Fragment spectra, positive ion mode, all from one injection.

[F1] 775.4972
**Top (>60%)** 739.475
**High (25-60%)** 433.255 [C23H38NaO6+] / 515.334 [C29H48NaO6+] / 757.486 [C42H70NaO10+ (H2O lost)]
**Mid (5-25%)** 184.074 [C9H12O4+•] / 265.141 [C13H22NaO4+] / 365.231 [C19H34NaO5+] / 415.245 / 497.323 [C29H46NaO5+] / 533.349 [C31H49O7+] / 775.498 [precursor]
**Low (<5%)** 491.298 [C26H44NaO7+]
Result: Ion C42H72NaO11+, likely [M+Na]+ of C42H72O11; structure open. Likely class: Prenol lipids. Elutes at 6.8 min.
Candidates for C42H72O11 [M+Na]+, with the chance of each: CCC(C(=O)O)C1CCC(C)C(C(C)C(O)C(C)C(=O)C(CC)C2OC3(CCC(O)C4(CCC(C)(C5CCC(O)(CC)C(C)O5)O4)O3)C(C)CC2C)O1: 0.46; CCCCCC(OC(C)O)C1(C)CCC2(O1)OC1(C=CC2O)OC(C(CC)C(=O)C(C)C(O)C(C)C2OC(C(CC)C(=O)O)CCC2C)C(C)CC1C: 0.09; none of these: 0.45

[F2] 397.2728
**Top (>60%)** 222.125 [C13H18O3+•]
**Mid (5-25%)** 95.086 [C7H11+] / 109.065 [C7H9O+] / 155.070 [C8H11O3+] / 193.086 [C11H13O3+] / 193.122 [C12H17O2+] / 207.101 [C12H15O3+] / 208.109
**Low (<5%)** 397.278 [precursor]
Result: Best ion formula, uncertain: C26H37O3+. Likely class: Prenol lipids. Elutes at 6.7 min.

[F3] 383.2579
**Top (>60%)** 207.101 [C12H15O3+]
**High (25-60%)** 147.080 [C10H11O+]
**Mid (5-25%)** 107.086 [C8H11+] / 119.086 [C9H11+] / 159.117 [C12H15+] / 165.091 [C10H13O2+] / 173.132 [C13H17+] / 175.075 [C11H11O2+] / 179.106 [C11H15O2+] / 189.091 [C12H13O2+] / 208.109 / 215.179 [C16H23+] / 221.117 / 327.194 / 383.257 [precursor]
**Low (<5%)** 97.065 [C6H9O+] / 121.101 [C9H13+] / 175.148 [C13H19+]
Result: Ion formula C25H35O3+; adduct and structure open. Likely class: Prenol lipids. Elutes at 6.7 min.
Candidates, with the chance of each: Actinopyrone D, CC=C(C)C(O)C(C)C=C(C)C=CCC(C)C=Cc1oc(OC)c(C)c(=O)c1C as [M+H-H2O]+: 0.10; CC=C(C)C(O)C(C)C=C(C)C=CCC(C)=CCc1oc(O)c(CC)c(=O)c1C as [M+H-H2O]+: 0.04; CC=C(C)C=C(C)C=C(C)C=CCC(C)C=Cc1oc(OC)c(C)c(=O)c1C as [M+H]+ (in silico): 0.03; none of these: 0.83

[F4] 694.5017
**Top (>60%)** 553.482 [C34H65O5+]
**High (25-60%)** 95.086 [C7H11+] / 313.273 [C19H37O3+]
**Mid (5-25%)** 81.070 [C6H9+] / 83.086 [C6H11+] / 85.102 [C6H13+] / 97.102 [C7H13+] / 109.101 [C8H13+] / 111.117 [C8H15+] / 123.117 [C9H15+] / 125.133 [C9H17+] / 137.132 [C10H17+] / 151.148 [C11H19+] / 257.247 [C16H33O2+] / 282.279 [C18H36NO+] / 315.252 [C18H35O4+]
**Low (<5%)** 155.010 [C3H8O5P+] / 239.237 [C16H31O+]
Result: Ion formula C36H73NO9P+; adduct and structure open. Likely class: Glycerophospholipids. Elutes at 6.4 min.

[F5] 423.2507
**Top (>60%)** 230.091 [C12H15NaO3+•] / 423.250 [precursor]
**High (25-60%)** 191.107 [C12H15O2+]
**Mid (5-25%)** 339.193 [C20H28NaO3+ (C5H8O lost)]
**Low (<5%)** 155.010
Result: Ion C25H36NaO4+, likely [M+Na]+ of C25H36O4; structure open. Likely class: Prenol lipids. This ion alone may not settle the call. Elutes at 6.7 min.

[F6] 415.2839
**Top (>60%)** 222.125 [C13H18O3+•]
**High (25-60%)** 193.122 [C12H17O2+]
**Mid (5-25%)** 95.086 [C7H11+] / 109.065 [C7H9O+] / 155.070 [C8H11O3+] / 193.086 [C11H13O3+] / 207.101 [C12H15O3+] / 208.109 / 397.274 [C26H37O3+ (H2O lost)]
**Low (<5%)** 137.060 [C8H9O2+]
Result: Ion formula C26H39O4+; adduct and structure open. Likely class: Prenol lipids. Elutes at 6.7 min.

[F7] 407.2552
**Top (>60%)** 155.010 [C3H8O5P+]
**Mid (5-25%)** 81.070 [C6H9+] / 83.086 [C6H11+] / 95.086 [C7H11+] / 97.102 [C7H13+] / 98.985 [H4O4P+] / 109.101 [C8H13+] / 123.117 [C9H15+]
**Low (<5%)** 85.102 [C6H13+] / 111.117 / 137.132
Result: Ion formula C20H40O6P+; adduct and structure open. Likely class: Glycerophospholipids. Elutes at 6.5 min.

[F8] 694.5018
**Top (>60%)** 553.482 [C34H65O5+]
**High (25-60%)** 95.086 [C7H11+] / 313.273 [C19H37O3+]
**Mid (5-25%)** 81.070 [C6H9+] / 83.086 [C6H11+] / 85.102 [C6H13+] / 97.102 [C7H13+] / 109.101 [C8H13+] / 111.117 [C8H15+] / 123.117 [C9H15+] / 125.133 [C9H17+] / 137.132 [C10H17+] / 155.010 [C3H8O5P+] / 221.226 / 239.236 [C16H31O+] / 257.247 [C16H33O2+] / 282.278 / 315.252 [C18H35O4+]
Result: Ion formula C36H73NO9P+; adduct and structure open. Likely class: Glycerophospholipids. Elutes at 6.6 min.

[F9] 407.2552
**Top (>60%)** 155.010 [C3H8O5P+]
**High (25-60%)** 98.985 [H4O4P+]
**Mid (5-25%)** 81.070 [C6H9+] / 83.086 [C6H11+] / 85.102 [C6H13+] / 95.086 [C7H11+] / 97.102 [C7H13+] / 109.101 [C8H13+] / 111.117 [C8H15+] / 123.117 [C9H15+]
**Low (<5%)** 137.133 [C10H17+]
Result: Ion formula C20H40O6P+; adduct and structure open. Likely class: Glycerophospholipids. Elutes at 6.4 min.

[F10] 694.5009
**Top (>60%)** 553.482 [C34H65O5+]
**High (25-60%)** 95.086 [C7H11+] / 313.273 [C19H37O3+]
**Mid (5-25%)** 81.070 [C6H9+] / 83.086 [C6H11+] / 85.102 [C6H13+] / 97.102 [C7H13+] / 109.101 [C8H13+] / 111.117 [C8H15+] / 123.117 [C9H15+] / 125.133 [C9H17+] / 137.132 [C10H17+] / 155.011 [C3H8O5P+] / 239.237 [C16H31O+] / 257.248 [C16H33O2+] / 282.279 [C18H36NO+] / 315.252 [C18H35O4+] / 447.347
Result: Ion formula C36H73NO9P+; adduct and structure open. Likely class: Glycerophospholipids. Elutes at 6.8 min.

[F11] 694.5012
**Top (>60%)** 553.482 [C34H65O5+]
**High (25-60%)** 95.086 [C7H11+] / 313.273 [C19H37O3+]
**Mid (5-25%)** 81.070 [C6H9+] / 83.086 [C6H11+] / 85.102 [C6H13+] / 97.102 [C7H13+] / 109.101 [C8H13+] / 111.117 [C8H15+] / 123.117 [C9H15+] / 125.133 [C9H17+] / 137.132 [C10H17+] / 155.010 [C3H8O5P+] / 257.247 / 282.279 [C18H36NO+] / 315.253 [C18H35O4+]
**Low (<5%)** 221.227 [C16H29+] / 239.237 [C16H31O+]
Result: Ion formula C36H73NO9P+; adduct and structure open. Likely class: Glycerophospholipids. Elutes at 6.5 min.

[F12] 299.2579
**Top (>60%)** 95.086 [C7H11+] / 299.258 [precursor]
**High (25-60%)** 81.070 [C6H9+] / 83.086 [C6H11+] / 85.102 [C6H13+] / 97.101 [C7H13+] / 109.101 [C8H13+] / 123.117 [C9H15+] / 258.279
**Mid (5-25%)** 107.086 [C8H11+] / 111.117 [C8H15+] / 125.133 [C9H17+] / 133.101 [C10H13+] / 137.132 [C10H17+] / 141.127 [C9H17O+] / 151.148 [C11H19+] / 243.232 [C15H31O2+ (C3H4O lost)] / 245.226
Result: Ion formula C18H35O3+; adduct and structure open. Elutes at 6.5 min.

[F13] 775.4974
**Top (>60%)** 739.475
**High (25-60%)** 433.256 [C23H38NaO6+] / 515.334 [C29H48NaO6+] / 757.486 [C42H70NaO10+ (H2O lost)]
**Mid (5-25%)** 184.073 / 265.141 [C13H22NaO4+] / 365.231 [C19H34NaO5+] / 415.245 / 497.323 [C29H46NaO5+] / 533.345 [C29H50NaO7+] / 775.496 [precursor]
**Low (<5%)** 491.296
Result: Ion C42H72NaO11+, likely [M+Na]+ of C42H72O11; structure open. Likely class: Prenol lipids. Elutes at 6.9 min.
Candidates for C42H72O11 [M+Na]+, with the chance of each: CCC(C(=O)O)C1CCC(C)C(C(C)C(O)C(C)C(=O)C(CC)C2OC3(CCC(O)C4(CCC(C)(C5CCC(O)(CC)C(C)O5)O4)O3)C(C)CC2C)O1: 0.46; CCCCCC(OC(C)O)C1(C)CCC2(O1)OC1(C=CC2O)OC(C(CC)C(=O)C(C)C(O)C(C)C2OC(C(CC)C(=O)O)CCC2C)C(C)CC1C: 0.09; none of these: 0.45

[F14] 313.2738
**Top (>60%)** 313.273 [precursor]
**High (25-60%)** 81.070 [C6H9+] / 83.086 [C6H11+] / 85.102 [C6H13+] / 95.086 [C7H11+] / 109.101 [C8H13+]
**Mid (5-25%)** 89.060 / 97.102 [C7H13+] / 111.117 [C8H15+] / 123.117 [C9H15+] / 137.132 [C10H17+] / 257.247 [C16H33O2+ (C3H4O lost)]
**Low (<5%)** 85.065 [C5H9O+] / 91.055 [C7H7+] / 103.076 [C5H11O2+] / 117.091 [C6H13O2+] / 125.133 [C9H17+] / 272.292
Result: Ion formula C19H37O3+; adduct and structure open. Likely class: Glycerolipids. Elutes at 6.8 min.

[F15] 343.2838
**Top (>60%)** 81.070 [C6H9+] / 95.086 [C7H11+] / 121.101 [C9H13+] / 135.117 [C10H15+] / 325.274 [C20H37O3+ (H2O lost)]
**High (25-60%)** 83.086 [C6H11+] / 97.102 [C7H13+] / 107.086 [C8H11+] / 109.102 [C8H13+] / 111.117 [C8H15+] / 123.117 [C9H15+] / 137.133 [C10H17+] / 149.132 [C11H17+] / 233.226 [C17H29+] / 251.237 [C17H31O+ (C3H8O3 lost)]
**Mid (5-25%)** 93.070 [C7H9+] / 97.065 [C6H9O+] / 163.148 [C12H19+]
Result: [M+H]+ of MG 17:1, C20H38O4. Elutes at 6.7 min.

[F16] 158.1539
**Top (>60%)** 158.154 [precursor]
**High (25-60%)** 102.092 [C5H12NO+ (C4H8 lost)]
**Low (<5%)** 106.992 / 111.969 / 115.964 / 116.962 / 125.003 / 130.917
Result: Ion C9H20NO+, likely [M+H]+ of C9H19NO; structure open. Elutes at 6.7 min.

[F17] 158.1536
**Top (>60%)** 158.154 [precursor]
**Mid (5-25%)** 102.092 [C5H12NO+ (C4H8 lost)]
**Low (<5%)** 84.960 / 85.867 / 125.003
Result: Ion C9H20NO+, likely [M+H]+ of C9H19NO; structure open. Elutes at 6.4 min.

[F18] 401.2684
**Top (>60%)** 208.109 [C12H16O3+•]
**High (25-60%)** 179.107 [C11H15O2+] / 193.086 [C11H13O3+]
**Mid (5-25%)** 95.086 [C7H11+] / 109.065 [C7H9O+] / 155.070 [C8H11O3+] / 179.070 [C10H11O3+] / 299.189 / 312.297 / 317.201 / 383.258 [C25H35O3+ (H2O lost)]
**Low (<5%)** 121.101 / 137.060 [C8H9O2+] / 207.102 [C12H15O3+]
Result: Ion formula C25H37O4+; adduct and structure open. Likely class: Prenol lipids. Elutes at 6.6 min.

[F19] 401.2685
**Top (>60%)** 208.109 [C12H16O3+•]
**High (25-60%)** 179.107 [C11H15O2+]
**Mid (5-25%)** 95.086 [C7H11+] / 109.065 [C7H9O+] / 155.070 [C8H11O3+] / 179.071 [C10H11O3+] / 193.086 [C11H13O3+] / 207.102 [C12H15O3+] / 299.189 / 383.257 [C25H35O3+ (H2O lost)]
Result: Ion formula C25H37O4+; adduct and structure open. Likely class: Prenol lipids. Elutes at 6.7 min.

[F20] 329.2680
**Top (>60%)** 81.070 [C6H9+] / 95.086 [C7H11+] / 121.101 [C9H13+] / 135.117 [C10H15+] / 219.211 [C16H27+]
**High (25-60%)** 83.086 [C6H11+] / 97.102 [C7H13+] / 107.086 [C8H11+] / 109.101 [C8H13+] / 123.117 [C9H15+] / 137.133 [C10H17+] / 149.133 [C11H17+] / 163.148 [C12H19+] / 237.221 [C16H29O+ (C3H8O3 lost)] / 311.258 [C19H35O3+ (H2O lost)]
**Mid (5-25%)** 93.070 [C7H9+] / 97.065 [C6H9O+] / 111.081 [C7H11O+]
Result: Ion C19H37O4+, likely [M+H]+ of C19H36O4; structure open. Likely class: Glycerolipids. Elutes at 6.6 min.

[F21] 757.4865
**Top (>60%)** 415.245 [C23H36NaO5+] / 739.475 [C42H68NaO9+ (H2O lost)]
**High (25-60%)** 265.141 [C13H22NaO4+] / 515.333 [C29H48NaO6+] / 757.487 [precursor]
**Mid (5-25%)** 365.229 [C19H34NaO5+] / 497.324 [C29H46NaO5+]
Result: Ion C42H70NaO10+, likely [M+Na]+ of C42H70O10; structure open. Likely class: Prenol lipids. Elutes at 6.8 min.
Candidates for C42H70O10 [M+Na]+, with the chance of each: 17-Epi-deoxy(O-8)-salinomycin, CCC(C(=O)O)C1CCC(C)C(C(C)C(O)C(C)C(=O)C(CC)C2OC3(C=CCC4(CCC(C)(C5CCC(O)(CC)C(C)O5)O4)O3)C(C)CC2C)O1: 0.48; CCC1CCC(C2(C)CCC3(O2)OC2(CCC3=O)OC(C(CC)C(=O)C(C)C(O)C(C)C3OC(C(CC)C(=O)O)CCC3C)C(C)CC2C)OC1C: 0.22; CCC(CC(C)C(O)C(C)C1OC(C(CC)C(=O)O)CCC1C)C1OC2(C=CC(=O)C3(CCC(C)(C4CCC(O)(CC)C(C)O4)O3)O2)C(C)CC1C: 0.05; none of these: 0.25

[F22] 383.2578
**Top (>60%)** 208.109 [C12H16O3+•]
**Mid (5-25%)** 95.086 [C7H11+] / 109.065 [C7H9O+] / 155.070 [C8H11O3+] / 179.070 [C10H11O3+] / 179.106 [C11H15O2+] / 193.086 [C11H13O3+]
Result: Best ion formula, uncertain: C25H35O3+. Likely class: Prenol lipids. Elutes at 6.4 min.

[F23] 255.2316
**Top (>60%)** 83.086 [C6H11+] / 95.086 [C7H11+] / 97.102 [C7H13+] / 121.101 [C9H13+] / 135.117 [C10H15+] / 149.132
**High (25-60%)** 81.071 [C6H9+] / 85.102 [C6H13+] / 93.070 [C7H9+] / 97.065 [C6H9O+] / 107.086 [C8H11+] / 109.102 [C8H13+] / 111.081 [C7H11O+] / 123.116 [C9H15+] / 125.096 [C8H13O+] / 139.112 [C9H15O+] / 163.148 / 219.210 [C16H27+ (2 H2O lost)]
Result: Ion formula C16H31O2+; adduct and structure open. Likely class: Fatty Acyls. Elutes at 6.9 min.

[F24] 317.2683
**Top (>60%)** 81.070 [C6H9+] / 95.086 [C7H11+] / 109.101 [C8H13+]
**High (25-60%)** 83.086 [C6H11+] / 85.102 [C6H13+] / 97.102 [C7H13+] / 111.117 [C8H15+] / 123.117 [C9H15+] / 299.258 [C18H35O3+ (H2O lost)]
**Mid (5-25%)** 125.133 [C9H17+] / 137.132 [C10H17+] / 151.148 [C11H19+] / 207.211 [C15H27+] / 243.231 [C15H31O2+ (C3H6O2 lost)]
Result: [M+H]+ of MG 15:0, C18H36O4. Elutes at 6.5 min.

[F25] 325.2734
**Top (>60%)** 83.086 [C6H11+] / 95.086 [C7H11+] / 325.273 [precursor]
**High (25-60%)** 81.070 [C6H9+] / 97.102 [C7H13+] / 109.102 [C8H13+] / 121.101 [C9H13+] / 135.117 [C10H15+] / 149.132 [C11H17+]
**Mid (5-25%)** 93.070 [C7H9+] / 97.065 [C6H9O+] / 107.086 [C8H11+] / 111.117 [C8H15+] / 123.117 [C9H15+] / 125.096 [C8H13O+] / 163.148 [C12H19+] / 233.226 [C17H29+ (C3H8O3 lost)] / 251.237 [C17H31O+ (C3H6O2 lost)]
Result: Ion formula C20H37O3+; adduct and structure open. Likely class: Glycerolipids. Elutes at 6.7 min.

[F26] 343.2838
**Top (>60%)** 81.070 [C6H9+] / 83.086 [C6H11+] / 95.086 [C7H11+] / 121.101 [C9H13+] / 135.117 [C10H15+] / 149.132 [C11H17+] / 233.226 [C17H29+]
**High (25-60%)** 97.102 [C7H13+] / 107.086 [C8H11+] / 109.101 [C8H13+] / 111.117 [C8H15+] / 123.117 [C9H15+] / 163.148 [C12H19+] / 251.237 [C17H31O+ (C3H8O3 lost)] / 325.273 [C20H37O3+ (H2O lost)]
**Mid (5-25%)** 93.070 [C7H9+] / 137.132 [C10H17+] / 208.109
Result: [M+H]+ of MG 17:1, C20H38O4. Elutes at 6.9 min.

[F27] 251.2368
**Top (>60%)** 81.070 [C6H9+] / 83.086 [C6H11+] / 95.086 [C7H11+] / 97.101 [C7H13+] / 121.101 [C9H13+] / 135.117 [C10H15+] / 233.226 / 251.237 [precursor]
**High (25-60%)** 93.070 [C7H9+] / 107.086 [C8H11+] / 109.101 [C8H13+] / 111.117 [C8H15+] / 123.117 [C9H15+] / 149.132 [C11H17+] / 152.046 / 163.148 [C12H19+ (C5H12O lost)]
**Mid (5-25%)** 137.132 [C10H17+] / 153.070
Result: Ion formula C17H31O+; adduct and structure open. Possibly formed in the source. May be an in-source fragment of F26. Elutes at 6.9 min.

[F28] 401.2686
**Top (>60%)** 208.109 [C12H16O3+•]
**High (25-60%)** 179.107 [C11H15O2+]
**Mid (5-25%)** 95.086 [C7H11+] / 109.065 [C7H9O+] / 137.060 [C8H9O2+] / 155.070 [C8H11O3+] / 179.070 [C10H11O3+] / 193.086 [C11H13O3+] / 383.257 [C25H35O3+ (H2O lost)]
**Low (<5%)** 207.102
Result: Ion formula C25H37O4+; adduct and structure open. Likely class: Prenol lipids. Elutes at 6.4 min.

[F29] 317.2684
**Top (>60%)** 81.070 [C6H9+] / 95.086 [C7H11+]
**High (25-60%)** 83.086 [C6H11+] / 85.102 [C6H13+] / 97.102 [C7H13+] / 109.101 [C8H13+] / 123.117 [C9H15+] / 299.258 [C18H35O3+ (H2O lost)]
**Mid (5-25%)** 111.117 [C8H15+] / 125.132 [C9H17+] / 137.132 [C10H17+] / 151.148 [C11H19+] / 243.233 [C15H31O2+ (C3H6O2 lost)]
Result: [M+H]+ of MG 15:0, C18H36O4. Elutes at 6.7 min.

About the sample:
Source: Streptomyces albus
Instrument: Q Exactive
Preparation in this study: Grown on ISP2 agar for 6 days; extracted with butanol or methanol; analysed on a Q Exactive.
Study design: Streptomyces albus ATCC 21838 was grown on ISP2 agar and extracted with butanol and methanol to profile its metabolites.
This injection: medium: ISP2 agar; time: 6 days; strain: ATCC 21838
Study: Streptomyces albus ATCC 21838
